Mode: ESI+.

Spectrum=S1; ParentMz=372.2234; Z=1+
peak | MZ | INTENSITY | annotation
1 | 70.9297 | 5 | 
2 | 73.0287 | 75 | C3H5O2+
3 | 83.9053 | 6 | 
4 | 89.0598 | 100 | C4H9O2+
5 | 109.1011 | 6 | C8H13+
6 | 133.0861 | 55 | C6H13O3+
7 | 141.0329 | 5 | 
8 | 177.1126 | 7 | C8H17O4+ (C7H17NO5 lost)
9 | 199.2089 | 6 | 
10 | 200.7627 | 5 | 
11 | 211.1236 | 5 | 
12 | 219.1930 | 5 | 
13 | 229.9099 | 5 | 
14 | 324.2307 | 5 | 
15 | 327.2014 | 30 | C14H31O8+ (CH3NO lost)
$$$$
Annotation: Ion C15H34NO9+, likely [M+NH4]+ of C15H30O9; structure open. Likely class: Carboxylic acids and derivatives. Confidence 0.97. Eluted at 348 s.
Possible structures for C15H30O9 [M+NH4]+ (probability): O=COCCOCCOCCOCCOCCOCCOCCO (in silico) 0.22 | O=C(O)CCOCCOCCOCCOCCOCCOCCO 0.05 | none of these 0.73

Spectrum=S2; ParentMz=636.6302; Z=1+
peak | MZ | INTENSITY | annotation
1 | 82.0653 | 5 | C5H8N+
2 | 87.0442 | 4 | C4H7O2+
3 | 250.2530 | 15 | C17H32N+
4 | 252.2680 | 9 | C17H34N+
5 | 264.2684 | 100 | C18H34N+
6 | 265.2718 | 19 | 
7 | 282.2791 | 10 | C18H36NO+
$$$$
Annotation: Head-group and chain ions give ceramide: Cer 18:1;O2/23:0, C41H81NO3, [M+H]+. Eluted at 348 s.

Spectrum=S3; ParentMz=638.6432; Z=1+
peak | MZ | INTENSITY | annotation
1 | 56.0500 | 5 | C3H6N+
2 | 57.0703 | 24 | C4H9+
3 | 59.0496 | 12 | C3H7O+
4 | 59.0608 | 23 | 
5 | 60.0449 | 53 | C2H6NO+
6 | 67.0547 | 8 | C5H7+
7 | 69.0703 | 11 | C5H9+
8 | 70.0655 | 8 | C4H8N+
9 | 71.0858 | 5 | C5H11+
10 | 81.0699 | 12 | C6H9+
11 | 83.0857 | 13 | C6H11+
12 | 87.0442 | 38 | C4H7O2+
13 | 95.0856 | 29 | C7H11+
14 | 96.9046 | 6 | 
15 | 101.0712 | 59 | 
16 | 102.0662 | 5 | 
17 | 109.1011 | 8 | C8H13+
18 | 236.2371 | 8 | C16H30N+
19 | 252.2677 | 27 | C17H34N+
20 | 264.2684 | 86 | C18H34N+
21 | 265.2720 | 37 | 
22 | 266.2841 | 58 | C18H36N+
23 | 282.2790 | 27 | C18H36NO+
24 | 284.2941 | 100 | C18H38NO+
25 | 285.2972 | 9 | 
26 | 302.3053 | 11 | C18H40NO2+
27 | 310.3096 | 38 | C20H40NO+
28 | 354.3734 | 69 | C23H48NO+
29 | 355.3752 | 23 | 
30 | 498.3463 | 7 | 
31 | 502.6907 | 6 | 
32 | 620.6348 | 95 | C41H82NO2+ (H2O lost)
33 | 621.6377 | 44 | 
34 | 638.6429 | 10 | C41H84NO3+ (precursor)
$$$$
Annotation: Ion C41H84NO3+, likely [M+H]+ of C41H83NO3; structure open. Likely class: Sphingolipids. Confidence 0.97. Eluted at 333 s.

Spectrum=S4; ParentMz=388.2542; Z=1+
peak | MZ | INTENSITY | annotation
1 | 89.0598 | 100 | C4H9O2+ (*CCOCCO)
2 | 90.0632 | 4 | 
3 | 133.0860 | 58 | C6H13O3+ (*CCOCCOCCO)
4 | 134.0890 | 6 | 
5 | 177.1124 | 18 | C8H17O4+ (*CCOCCOCCOCCO)
6 | 371.2271 | 22 | C16H35O9+ (NH3 lost)
7 | 372.2319 | 4 | 
$$$$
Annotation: C16H34O9, seen as [M+NH4]+; assigned to Octaethylene glycol, OCCOCCOCCOCCOCCOCCOCCOCCO. Likely class: Organooxygen compounds. Confidence 0.90. Eluted at 334 s.
Possible structures for C16H34O9 [M+NH4]+ (probability): Octaethylene glycol, OCCOCCOCCOCCOCCOCCOCCOCCO 0.90 | none of these 0.10

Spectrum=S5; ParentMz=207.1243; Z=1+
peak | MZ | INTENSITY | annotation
1 | 83.0605 | 13 | C4H7N2+ (C6H8N2O lost)
2 | 124.0869 | 19 | C6H10N3+ (C4H5NO lost)
3 | 148.0869 | 17 | C8H10N3+ (C2H5NO lost)
4 | 149.0710 | 11 | C8H9N2O+ (C2H6N2 lost)
5 | 165.1136 | 100 | C8H13N4+ (C2H2O lost)
6 | 166.0975 | 20 | C8H12N3O+ (C2H3N lost)
7 | 166.1167 | 8 | 
8 | 207.1244 | 20 | C10H15N4O+ (precursor)
$$$$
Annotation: Ion C10H15N4O+, likely [M+H]+ of C10H14N4O; structure open. Confidence 0.80. Eluted at 342 s.

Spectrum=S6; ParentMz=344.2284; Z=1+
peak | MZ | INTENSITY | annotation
1 | 89.0598 | 100 | C4H9O2+ (*CCOCCO)
2 | 90.0631 | 4 | 
3 | 105.0335 | 13 | C7H5O+
4 | 133.0860 | 63 | C6H13O3+ (*CCOCCOCCO)
5 | 134.0893 | 5 | 
6 | 163.0755 | 19 | C10H11O2+ (C4H23NO6 lost)
7 | 177.1122 | 14 | C8H17O4+ (*CCOCCOCCOCCO)
8 | 239.1488 | 4 | C10H23O6+ (*OCCOCCOCCOCCOCCO)
9 | 327.2013 | 31 | C14H31O8+ (NH3 lost)
10 | 328.2047 | 6 | 
$$$$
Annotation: C14H30O8, seen as [M+NH4]+; assigned to heptaethylene glycol, OCCOCCOCCOCCOCCOCCOCCO. Likely class: Organooxygen compounds. Confidence 0.94. Eluted at 331 s.
Possible structures for C14H30O8 [M+NH4]+ (probability): heptaethylene glycol, OCCOCCOCCOCCOCCOCCOCCO 0.94 | none of these 0.06

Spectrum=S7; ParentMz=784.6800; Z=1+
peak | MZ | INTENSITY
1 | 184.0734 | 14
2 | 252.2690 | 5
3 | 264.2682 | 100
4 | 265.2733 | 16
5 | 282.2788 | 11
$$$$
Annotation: Unknown. Eluted at 345 s.

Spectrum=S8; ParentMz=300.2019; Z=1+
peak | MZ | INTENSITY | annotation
1 | 87.0443 | 7 | C4H7O2+
2 | 89.0598 | 100 | C4H9O2+ (*CCOCCO)
3 | 133.0860 | 54 | C6H13O3+ (*CCOCCOCCO)
4 | 177.1123 | 18 | 
5 | 283.1751 | 45 | C12H27O7+ (NH3 lost)
6 | 284.1795 | 10 | 
$$$$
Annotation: C12H26O7, seen as [M+NH4]+; assigned to Hexaethylene glycol, OCCOCCOCCOCCOCCOCCO. Likely class: Organooxygen compounds. Confidence 0.94. Eluted at 338 s.
Possible structures for C12H26O7 [M+NH4]+ (probability): Hexaethylene glycol, OCCOCCOCCOCCOCCOCCO 0.94 | none of these 0.06

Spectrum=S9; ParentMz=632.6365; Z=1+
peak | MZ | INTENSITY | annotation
1 | 59.0497 | 4 | C3H7O+
2 | 252.2686 | 8 | C17H34N+
3 | 264.2685 | 100 | C18H34N+
4 | 265.2720 | 16 | 
5 | 282.2790 | 11 | C18H36NO+
$$$$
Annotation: [M+H-H2O]+ of Cer 18:1;O2/24:0, C42H83NO3 (rule-based lipid annotation). Double-bond positions are not determined. Eluted at 340 s.

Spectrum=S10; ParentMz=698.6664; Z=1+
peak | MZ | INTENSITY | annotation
1 | 56.0500 | 7 | C3H6N+
2 | 57.0704 | 7 | C4H9+
3 | 60.0449 | 100 | C2H6NO+
4 | 69.0703 | 9 | C5H9+
5 | 81.0701 | 8 | C6H9+
6 | 86.0602 | 9 | C4H8NO+
7 | 95.0856 | 8 | C7H11+
8 | 97.1014 | 7 | C7H13+
9 | 252.2686 | 10 | C17H34N+
10 | 264.2686 | 46 | C18H34N+
11 | 265.2522 | 9 | C18H33O+
12 | 265.2728 | 8 | 
13 | 270.2792 | 7 | C17H36NO+
14 | 282.2787 | 92 | C18H36NO+
15 | 283.2827 | 17 | 
16 | 300.2888 | 28 | C18H38NO2+
17 | 301.2932 | 6 | 
18 | 680.6552 | 29 | C43H86NO4+ (H2O lost)
19 | 681.6579 | 16 | 
$$$$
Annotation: Ion C43H88NO5+, likely [M+H]+ of C43H87NO5; structure open. Likely class: Sphingolipids. Confidence 0.99. Eluted at 344 s.

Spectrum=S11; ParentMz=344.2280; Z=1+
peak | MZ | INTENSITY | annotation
1 | 89.0598 | 100 | C4H9O2+ (*CCOCCO)
2 | 105.0337 | 13 | C7H5O+
3 | 133.0860 | 62 | C6H13O3+ (*CCOCCOCCO)
4 | 163.0756 | 16 | C10H11O2+ (C4H23NO6 lost)
5 | 177.1124 | 13 | C8H17O4+ (*CCOCCOCCOCCO)
6 | 327.2016 | 30 | C14H31O8+ (NH3 lost)
$$$$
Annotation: C14H30O8, seen as [M+NH4]+; assigned to heptaethylene glycol, OCCOCCOCCOCCOCCOCCOCCO. Likely class: Organooxygen compounds. Confidence 0.94. Eluted at 351 s.
Possible structures for C14H30O8 [M+NH4]+ (probability): heptaethylene glycol, OCCOCCOCCOCCOCCOCCOCCO 0.94 | none of these 0.06

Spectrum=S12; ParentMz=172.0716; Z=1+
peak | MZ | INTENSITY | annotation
1 | 72.0447 | 4 | C3H6NO+ (C3H4N2O2 lost)
2 | 89.0710 | 7 | C3H9N2O+ (C3HNO2 lost)
3 | 100.1121 | 13 | 
4 | 130.0612 | 100 | C4H8N3O2+ (C2H2O lost)
5 | 131.0653 | 4 | 
6 | 172.0717 | 5 | C6H10N3O3+ (precursor)
$$$$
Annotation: Ion C6H10N3O3+, likely [M+H]+ of C6H9N3O3; structure open. Confidence 0.92. Eluted at 333 s.
Possible structures for C6H9N3O3 [M+H]+ (probability): 1-[2-(nitromethylidene)imidazolidin-1-yl]ethanone, CC(=O)N1CCNC1=C[N+](=O)[O-] 0.11 | none of these 0.89

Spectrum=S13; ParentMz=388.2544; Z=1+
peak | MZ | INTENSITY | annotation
1 | 87.0443 | 6 | C4H7O2+
2 | 89.0598 | 100 | C4H9O2+ (*CCOCCO)
3 | 133.0860 | 57 | C6H13O3+ (*CCOCCOCCO)
4 | 177.1124 | 15 | C8H17O4+ (*CCOCCOCCOCCO)
5 | 371.2266 | 19 | C16H35O9+ (NH3 lost)
$$$$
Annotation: C16H34O9, seen as [M+NH4]+; assigned to Octaethylene glycol, OCCOCCOCCOCCOCCOCCOCCOCCO. Likely class: Organooxygen compounds. Confidence 0.90. Eluted at 345 s.
Possible structures for C16H34O9 [M+NH4]+ (probability): Octaethylene glycol, OCCOCCOCCOCCOCCOCCOCCOCCO 0.90 | none of these 0.10

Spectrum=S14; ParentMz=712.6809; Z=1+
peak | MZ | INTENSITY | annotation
1 | 60.0449 | 94 | C2H6NO+
2 | 71.0860 | 6 | C5H11+
3 | 74.0759 | 5 | 
4 | 95.0857 | 11 | C7H11+
5 | 121.1012 | 7 | C9H13+
6 | 252.2674 | 7 | C17H34N+
7 | 264.2688 | 39 | C18H34N+
8 | 265.2504 | 8 | 
9 | 282.2788 | 100 | C18H36NO+
10 | 283.2821 | 8 | 
11 | 300.2895 | 13 | C18H38NO2+
12 | 301.2915 | 8 | 
13 | 694.6707 | 23 | C44H88NO4+ (H2O lost)
14 | 695.6719 | 10 | 
$$$$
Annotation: Ion C44H90NO5+, likely [M+H]+ of C44H89NO5; structure open. Likely class: Sphingolipids. Confidence 0.97. Eluted at 339 s.

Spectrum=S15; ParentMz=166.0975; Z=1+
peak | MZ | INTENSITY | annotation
1 | 84.0446 | 22 | C4H6NO+ (C4H6N2 lost)
2 | 85.0398 | 6 | C3H5N2O+ (C5H7N lost)
3 | 124.0870 | 100 | C6H10N3+ (C2H2O lost)
4 | 125.0711 | 11 | C6H9N2O+ (C2H3N lost)
5 | 125.0822 | 22 | 
6 | 125.0906 | 6 | 
7 | 126.0662 | 12 | C5H8N3O+ (C3H4 lost)
8 | 148.0867 | 6 | C8H10N3+ (H2O lost)
9 | 149.0711 | 14 | C8H9N2O+ (NH3 lost)
10 | 150.0658 | 6 | C7H8N3O+ (CH4 lost)
11 | 166.0976 | 73 | C8H12N3O+ (precursor)
$$$$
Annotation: The ion is C8H12N3O+. Confidence 1.00. Eluted at 347 s.

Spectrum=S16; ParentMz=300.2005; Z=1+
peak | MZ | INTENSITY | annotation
1 | 89.0599 | 100 | C4H9O2+ (*CCOCCO)
2 | 90.0633 | 5 | 
3 | 133.0859 | 65 | C6H13O3+ (*CCOCCOCCO)
4 | 177.1122 | 16 | 
5 | 283.1753 | 37 | C12H27O7+ (NH3 lost)
$$$$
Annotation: C12H26O7, seen as [M+NH4]+; assigned to Hexaethylene glycol, OCCOCCOCCOCCOCCOCCO. Likely class: Organooxygen compounds. Confidence 0.94. Eluted at 350 s.
Possible structures for C12H26O7 [M+NH4]+ (probability): Hexaethylene glycol, OCCOCCOCCOCCOCCOCCO 0.94 | none of these 0.06

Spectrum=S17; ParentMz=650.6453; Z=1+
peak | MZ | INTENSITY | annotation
1 | 60.0449 | 5 | C2H6NO+
2 | 81.0701 | 5 | C6H9+
3 | 95.0856 | 5 | C7H11+
4 | 252.2686 | 9 | C17H34N+
5 | 264.2684 | 100 | C18H34N+
6 | 265.2720 | 17 | 
7 | 266.2838 | 5 | C18H36N+
8 | 282.2788 | 11 | C18H36NO+
9 | 284.2942 | 11 | C18H38NO+
10 | 632.6346 | 10 | C42H82NO2+ (H2O lost)
11 | 633.6387 | 5 | 
$$$$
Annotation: Head-group and chain ions give ceramide: Cer 18:1;O2/24:0, C42H83NO3, [M+H]+. Eluted at 335 s.

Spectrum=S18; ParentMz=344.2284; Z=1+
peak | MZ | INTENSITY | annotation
1 | 89.0598 | 100 | C4H9O2+ (*CCOCCO)
2 | 105.0337 | 15 | C7H5O+
3 | 133.0860 | 61 | C6H13O3+ (*CCOCCOCCO)
4 | 134.0893 | 6 | 
5 | 163.0755 | 17 | C10H11O2+ (C4H23NO6 lost)
6 | 177.1124 | 13 | C8H17O4+ (*CCOCCOCCOCCO)
7 | 327.2008 | 29 | C14H31O8+ (NH3 lost)
$$$$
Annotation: C14H30O8, seen as [M+NH4]+; assigned to heptaethylene glycol, OCCOCCOCCOCCOCCOCCOCCO. Likely class: Organooxygen compounds. Confidence 0.94. Eluted at 341 s.
Possible structures for C14H30O8 [M+NH4]+ (probability): heptaethylene glycol, OCCOCCOCCOCCOCCOCCOCCO 0.94 | none of these 0.06

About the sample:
Instrument: Q Exactive
Sample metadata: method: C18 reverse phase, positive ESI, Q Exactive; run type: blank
